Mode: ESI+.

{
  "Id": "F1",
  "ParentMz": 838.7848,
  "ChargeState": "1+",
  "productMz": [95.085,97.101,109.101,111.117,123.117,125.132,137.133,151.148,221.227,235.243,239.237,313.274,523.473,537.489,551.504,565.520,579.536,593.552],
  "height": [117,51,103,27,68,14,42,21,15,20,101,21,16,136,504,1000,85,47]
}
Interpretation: triacylglycerol; TG 49:0; C52H100O6; [M+NH4]+. Sum composition; the individual chains are not resolved. Eluted at 28.6 min.
Annotated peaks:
  95.085: C7H11+
  97.101: C7H13+
  109.101: C8H13+
  123.117: C9H15+
  137.133: C10H17+
  239.237: C16H31O+
  537.489: C34H65O4+
  551.504: C35H67O4+
  565.520: C36H69O4+
  579.536: C37H71O4+
  593.552: C38H73O4+

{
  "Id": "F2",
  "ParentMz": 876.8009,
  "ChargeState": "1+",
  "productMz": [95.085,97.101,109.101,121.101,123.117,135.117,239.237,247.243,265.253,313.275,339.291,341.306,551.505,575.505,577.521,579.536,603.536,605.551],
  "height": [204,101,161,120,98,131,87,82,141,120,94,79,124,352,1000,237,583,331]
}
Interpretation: Lipid: TG 52:2 (C55H102O6, [M+NH4]+). Eluted at 28.7 min.
Annotated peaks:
  95.085: C7H11+
  97.101: C7H13+
  109.101: C8H13+
  121.101: C9H13+
  123.117: C9H15+
  135.117: C10H15+
  239.237: C16H31O+
  247.243: C18H31+
  265.253: C18H33O+
  313.275: C19H37O3+
  339.291: C21H39O3+
  341.306: C21H41O3+
  551.505: C35H67O4+
  575.505: C37H67O4+
  577.521: C37H69O4+
  579.536: C37H71O4+
  603.536: C39H71O4+
  605.551: C39H73O4+

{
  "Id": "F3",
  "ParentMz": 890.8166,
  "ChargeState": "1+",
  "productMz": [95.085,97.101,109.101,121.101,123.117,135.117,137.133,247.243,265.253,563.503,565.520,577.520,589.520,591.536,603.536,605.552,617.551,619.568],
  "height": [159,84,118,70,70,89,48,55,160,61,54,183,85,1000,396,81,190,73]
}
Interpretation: [M+NH4]+ of TG 53:2, C56H104O6 (rule-based lipid annotation). Sum composition; the individual chains are not resolved. Eluted at 28.7 min.
Annotated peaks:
  95.085: C7H11+
  97.101: C7H13+
  109.101: C8H13+
  121.101: C9H13+
  123.117: C9H15+
  135.117: C10H15+
  137.133: C10H17+
  247.243: C18H31+
  265.253: C18H33O+
  563.503: C36H67O4+
  565.520: C36H69O4+
  577.520: C37H69O4+
  589.520: C38H69O4+
  591.536: C38H71O4+
  603.536: C39H71O4+
  605.552: C39H73O4+
  617.551: C40H73O4+
  619.568: C40H75O4+

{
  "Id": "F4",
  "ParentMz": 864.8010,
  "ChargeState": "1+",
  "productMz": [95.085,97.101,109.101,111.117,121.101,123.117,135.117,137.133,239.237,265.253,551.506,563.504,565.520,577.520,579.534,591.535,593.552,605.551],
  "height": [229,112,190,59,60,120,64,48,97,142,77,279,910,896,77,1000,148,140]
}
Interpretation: Lipid: TG 51:1 (C54H102O6, [M+NH4]+). Eluted at 28.7 min.
Annotated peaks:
  95.085: C7H11+
  97.101: C7H13+
  109.101: C8H13+
  111.117: C8H15+
  121.101: C9H13+
  123.117: C9H15+
  135.117: C10H15+
  137.133: C10H17+
  239.237: C16H31O+
  265.253: C18H33O+
  551.506: C35H67O4+
  563.504: C36H67O4+
  565.520: C36H69O4+
  577.520: C37H69O4+
  579.534: C37H71O4+
  591.535: C38H71O4+
  593.552: C38H73O4+
  605.551: C39H73O4+

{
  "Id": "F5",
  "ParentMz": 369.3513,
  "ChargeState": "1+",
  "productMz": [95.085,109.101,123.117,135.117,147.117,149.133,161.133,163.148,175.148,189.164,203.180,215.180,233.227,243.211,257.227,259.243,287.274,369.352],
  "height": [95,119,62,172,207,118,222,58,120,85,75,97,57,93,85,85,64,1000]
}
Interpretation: Composition C27H45+; not identified further. Confidence 1.00. Eluted at 28.7 min.
Annotated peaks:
  95.085: C7H11+
  109.101: C8H13+
  123.117: C9H15+
  135.117: C10H15+
  147.117: C11H15+
  149.133: C11H17+
  161.133: C12H17+
  163.148: C12H19+
  175.148: C13H19+
  189.164: C14H21+
  203.180: C15H23+
  215.180: C16H23+
  233.227: C17H29+
  243.211: C18H27+
  257.227: C19H29+
  259.243: C19H31+
  287.274: C21H35+
  369.352: C27H45+ (precursor)

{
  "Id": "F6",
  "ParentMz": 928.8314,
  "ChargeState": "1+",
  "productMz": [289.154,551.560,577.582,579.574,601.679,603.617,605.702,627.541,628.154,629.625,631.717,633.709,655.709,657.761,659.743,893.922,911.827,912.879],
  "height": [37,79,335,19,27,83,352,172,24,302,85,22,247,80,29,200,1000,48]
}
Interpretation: Composition C59H110NO6+; not identified further. Likely class: Glycerolipids. Confidence 0.94. Eluted at 28.7 min.
Annotated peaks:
  629.625: C43H81O2+
  911.827: C59H109NO5+•

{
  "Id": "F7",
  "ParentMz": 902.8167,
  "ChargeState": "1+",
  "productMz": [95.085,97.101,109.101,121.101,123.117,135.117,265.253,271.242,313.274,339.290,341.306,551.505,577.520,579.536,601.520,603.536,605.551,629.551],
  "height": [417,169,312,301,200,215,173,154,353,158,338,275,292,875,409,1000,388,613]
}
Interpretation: triacylglycerol; TG 54:3; C57H104O6; [M+NH4]+. Eluted at 28.8 min.
Annotated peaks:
  95.085: C7H11+
  97.101: C7H13+
  109.101: C8H13+
  121.101: C9H13+
  123.117: C9H15+
  135.117: C10H15+
  265.253: C18H33O+
  271.242: C20H31+
  313.274: C19H37O3+
  339.290: C21H39O3+
  341.306: C21H41O3+
  551.505: C35H67O4+
  577.520: C37H69O4+
  579.536: C37H71O4+
  601.520: C39H69O4+
  603.536: C39H71O4+
  605.551: C39H73O4+
  629.551: C41H73O4+

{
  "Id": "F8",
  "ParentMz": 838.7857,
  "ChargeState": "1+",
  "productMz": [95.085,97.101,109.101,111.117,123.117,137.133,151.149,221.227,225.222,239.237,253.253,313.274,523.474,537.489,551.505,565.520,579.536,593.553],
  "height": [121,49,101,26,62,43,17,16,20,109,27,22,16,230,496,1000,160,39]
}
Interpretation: [M+NH4]+ of TG 49:0, C52H100O6 (rule-based lipid annotation). Eluted at 28.8 min.
Annotated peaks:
  95.085: C7H11+
  97.101: C7H13+
  109.101: C8H13+
  123.117: C9H15+
  137.133: C10H17+
  239.237: C16H31O+
  537.489: C34H65O4+
  551.505: C35H67O4+
  565.520: C36H69O4+
  579.536: C37H71O4+

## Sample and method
Organism or sample type: Homo sapiens
Acquired on: LTQ Orbitrap Velos
Study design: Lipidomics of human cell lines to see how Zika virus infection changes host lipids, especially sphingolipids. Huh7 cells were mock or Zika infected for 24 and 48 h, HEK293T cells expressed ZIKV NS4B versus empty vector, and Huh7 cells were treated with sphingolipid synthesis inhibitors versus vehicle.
Material: cultured cells (lipid extract)
Time: 72 h
Strain: Huh7 cell line
Method: positive ion mode lipidomics, LC-MS/MS
Treatment: vehicle (DMSO)
Title: A global lipid map defines a network essential for Zika virus replication
Accession: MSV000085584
